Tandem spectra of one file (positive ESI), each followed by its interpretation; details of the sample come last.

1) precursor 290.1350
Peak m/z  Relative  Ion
70.0654  4.9  C4H8N+
86.0601  3.6  C4H8NO+
87.0441  6.1  C4H7O2+
111.0442  2.7  C6H7O2+ (C5H13N3O4 lost)
144.0658  3.9  C6H10NO3+ (C5H10N2O3 lost)
146.0926  16.4  C5H12N3O2+ (C6H8O4 lost)
182.0815  5.3  C9H12NO3+ (C2H8N2O3 lost)
200.1034  5.6  C8H14N3O3+ (C3H6O3 lost)
272.1244  8.8  C11H18N3O5+ (H2O lost)
290.1347  100.0  C11H20N3O6+ precursor
Annotation: The ion is C11H20N3O6+. (p = 0.93). Retention 18 s.

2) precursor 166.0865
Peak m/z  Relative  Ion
72.0810  1.7
74.0239  3.9  C2H4NO2+ (C7H8 lost)
80.0496  2.7  C5H6N+ (C4H6O2 lost)
84.9598  2.5
87.0441  2.5  C4H7O2+ (C5H5N lost)
96.0444  6.8  C5H6NO+ (C4H6O lost)
148.0759  2.7  C9H10NO+ (H2O lost)
150.0551  4.2  C8H8NO2+ (CH4 lost)
151.0629  1.5  C8H9NO2+•
166.0863  100.0  C9H12NO2+ precursor
Annotation: The ion is C9H12NO2+. (p = 1.00). Retention 19 s.

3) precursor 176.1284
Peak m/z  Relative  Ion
70.0654  22.2  C4H8N+ (C4H10O3 lost)
72.0810  51.5  C4H10N+ (C4H8O3 lost)
101.0598  39.9  C5H9O2+ (C3H9NO lost)
112.1122  21.8  C7H14N+ (CH2O2 + H2O lost)
118.0864  25.2  C5H12NO2+ (C3H6O lost)
129.1025  28.1
140.1073  57.2  C8H14NO+ (2 H2O lost)
158.1175  19.4  C8H16NO2+ (H2O lost)
159.0764  24.1
176.1283  100.0  C8H18NO3+ precursor
Annotation: Ion C8H18NO3+, likely [M+H]+ of C8H17NO3; structure open. (p = 0.99). Retention 20 s.
Candidates for C8H17NO3 [M+H]+, with the chance of each: 5-(2-hydroxypropylamino)pentanoic acid, CC(O)CNCCCCC(=O)O, p=0.33; 5-(1-hydroxypropan-2-ylamino)pentanoic acid, CC(CO)NCCCCC(=O)O, p=0.06; none of these, p=0.61

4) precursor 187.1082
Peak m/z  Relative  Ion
70.0654  19.4  C4H8N+ (C4H7NO3 lost)
72.0810  36.4  C4H10N+ (C4H5NO3 lost)
116.0708  100.0  C5H10NO2+ (C3H5NO lost)
118.0864  40.2  C5H12NO2+ (C3H3NO lost)
128.0708  18.2  C6H10NO2+ (C2H5NO lost)
128.1072  12.7  C7H14NO+ (CHNO2 lost)
142.0865  20.1  C7H12NO2+ (CH3NO lost)
143.1181  12.2  C7H15N2O+ (CO2 lost)
170.0813  16.1  C8H12NO3+ (NH3 lost)
187.1082  12.9  C8H15N2O3+ precursor
Annotation: Ion C8H15N2O3+, likely [M+H]+ of C8H14N2O3; structure open. Class: Carboxylic acids and derivatives. (p = 0.81). Retention 21 s.
Candidates for C8H14N2O3 [M+H]+, with the chance of each: Alanyl-proline, CC(N)C(=O)N1CCCC1C(=O)O, p=0.30; 1-[2-(methylamino)acetyl]pyrrolidine-2-carboxylic acid, CNCC(=O)N1CCCC1C(=O)O, p=0.03; none of these, p=0.67

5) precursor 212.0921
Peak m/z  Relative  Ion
70.0654  21.5  C4H8N+ (C6H6O4 lost)
71.0494  17.2  C4H7O+ (C6H7NO3 lost)
82.0653  13.5  C5H8N+ (C5H6O4 lost)
87.0441  15.6  C4H7O2+ (C6H7NO2 lost)
96.0444  28.7  C5H6NO+ (C5H8O3 lost)
110.0602  14.8  C6H8NO+ (C4H6O3 lost)
166.0864  17.4  C9H12NO2+ (CH2O2 lost)
194.0819  24.9  C10H12NO3+ (H2O lost)
195.1134  17.8
212.0923  100.0  C10H14NO4+ precursor
Annotation: The ion is C10H14NO4+. (p = 0.99). Retention 21 s.

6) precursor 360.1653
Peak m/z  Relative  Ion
70.0655  46.6  C4H8N+
72.0811  28.8  C4H10N+
84.0809  76.1  C5H10N+
86.0965  100.0  C5H12N+
116.0708  31.0  C5H10NO2+
129.1025  57.9
130.0866  19.3  C6H12NO2+
132.1023  99.5  C6H14NO2+
201.1239  21.0
360.1641  26.6  C16H26NO8+ precursor
Annotation: Ion formula probably C16H26NO8+. (p = 0.63). Retention 22 s.

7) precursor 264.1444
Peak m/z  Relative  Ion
86.0965  28.2  C5H12N+ (C6H10O6 lost)
131.0580  14.9
182.1179  17.2  C10H16NO2+ (CH6O4 lost)
200.1286  100.0  C10H18NO3+ (CH2O2 + H2O lost)
201.1320  11.7
218.1387  28.3  C10H20NO4+ (CH2O2 lost)
228.1230  47.7  C11H18NO4+ (2 H2O lost)
246.1336  73.2  C11H20NO5+ (H2O lost)
247.1370  10.7
264.1453  7.8  C11H22NO6+ precursor
Annotation: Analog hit: a known compound | CC(C)(C)C(N)C(=O)OCC(=O)C(O)C(O)C(O)CO | [M+H]+ | delta -30.0106 | -CH2O. Formula C11H21NO6, [M+H]+. The formula is firmer than the structure. Retention 22 s.

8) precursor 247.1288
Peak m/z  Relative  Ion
72.0810  61.7  C4H10N+ (C6H9NO5 lost)
84.0445  38.6  C4H6NO+ (C6H13NO4 lost)
86.0965  100.0  C5H12N+ (C5H7NO5 lost)
98.0601  8.4  C5H8NO+ (C5H11NO4 lost)
102.0550  9.8  C4H8NO2+ (C6H11NO3 lost)
118.0864  39.2  C5H12NO2+ (C5H7NO3 lost)
183.1132  74.8  C9H15N2O2+ (CH2O2 + H2O lost)
184.1166  8.5
200.1286  9.2
229.1182  35.2  C10H17N2O4+ (H2O lost)
Annotation: Ion C10H19N2O5+, likely [M+H]+ of C10H18N2O5; structure open. (p = 1.00). Retention 22 s.
Candidates for C10H18N2O5 [M+H]+, with the chance of each: H-glu-val-oh, CC(C)C(NC(=O)C(N)CCC(=O)O)C(=O)O, p=0.49; gamma-glutamylvaline, CC(C)C(NC(=O)CCC(N)C(=O)O)C(=O)O, p=0.09; none of these, p=0.42

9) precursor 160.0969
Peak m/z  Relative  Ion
60.0812  14.7  C3H10N+ (C4H4O3 lost)
86.0601  12.4  C4H8NO+ (C3H6O2 lost)
97.0649  9.3  C6H9O+ (CH5NO2 lost)
98.0601  66.1  C5H8NO+ (C2H6O2 lost)
101.0598  34.3  C5H9O2+ (C2H5NO lost)
113.9639  22.8
114.1279  17.0
124.0759  10.1  C7H10NO+ (2 H2O lost)
142.0865  100.0  C7H12NO2+ (H2O lost)
160.0968  30.8  C7H14NO3+ precursor
Annotation: Ion C7H14NO3+, likely [M+H]+ of C7H13NO3; structure open. (p = 0.93). Retention 23 s.
Candidates for C7H13NO3 [M+H]+, with the chance of each: 1-(2,3-dihydroxypropyl)pyrrolidin-2-one, O=C1CCCN1CC(O)CO (in silico), p=0.12; none of these, p=0.88

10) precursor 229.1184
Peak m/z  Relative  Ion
70.0654  62.0  C4H8N+ (C6H9NO4 lost)
72.0810  30.4  C4H10N+ (C6H7NO4 lost)
81.0336  35.1  C5H5O+ (C5H12N2O3 lost)
98.0601  26.8  C5H8NO+ (C5H9NO3 lost)
111.0442  54.7  C6H7O2+ (C4H10N2O2 lost)
183.1132  38.6  C9H15N2O2+ (CH2O2 lost)
184.1088  28.4
193.0977  27.1  C10H13N2O2+ (2 H2O lost)
211.1080  38.9  C10H15N2O3+ (H2O lost)
229.1184  100.0  C10H17N2O4+ precursor
Annotation: The ion is C10H17N2O4+. (p = 0.99). Retention 23 s.

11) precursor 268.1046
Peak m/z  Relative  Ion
70.0654  2.7
101.0598  3.5
117.0548  4.1  C5H9O3+ (C5H5N5O lost)
136.0622  30.5  C5H6N5+ (C5H8O4 lost)
137.0462  40.7  C5H5N4O+ (C5H9NO3 lost)
152.0569  100.0  C5H6N5O+ (C5H8O3 lost)
153.0408  3.6
153.0602  5.5
211.1081  10.7
268.1034  3.3  C10H14N5O4+ precursor
Annotation: Ion C10H14N5O4+, likely [M+H]+ of C10H13N5O4; structure open. Class: Purine nucleosides. (p = 0.97). Retention 23 s.
Candidates for C10H13N5O4 [M+H]+, with the chance of each: 2'-Deoxyguanosine, N=c1nc(O)c2ncn(C3CC(O)C(CO)O3)c2[nH]1, p=0.14; none of these, p=0.86

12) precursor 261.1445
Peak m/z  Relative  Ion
84.0445  3.3  C4H6NO+ (C7H15NO4 lost)
84.0809  6.9  C5H10N+ (C6H11NO5 lost)
86.0965  100.0  C5H12N+ (C6H9NO5 lost)
87.0998  5.2
100.0757  3.8  C5H10NO+ (C6H11NO4 lost)
118.0864  3.6  C5H12NO2+ (C6H9NO3 lost)
130.0502  6.6  C5H8NO3+ (C6H13NO2 lost)
148.0607  22.7  C5H10NO4+ (C6H11NO lost)
244.1180  3.1
261.1443  11.4  C11H21N2O5+ precursor
Annotation: [M+H]+, C11H20N2O5, CC(C)CC(N)C(=O)NC(CCC(=O)O)C(=O)O, Leu-Glu [level 2] Regioisomers cannot be ruled out by MS2. Retention 24 s.

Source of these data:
Organism: Homo sapiens
MS platform: Q Exactive
Study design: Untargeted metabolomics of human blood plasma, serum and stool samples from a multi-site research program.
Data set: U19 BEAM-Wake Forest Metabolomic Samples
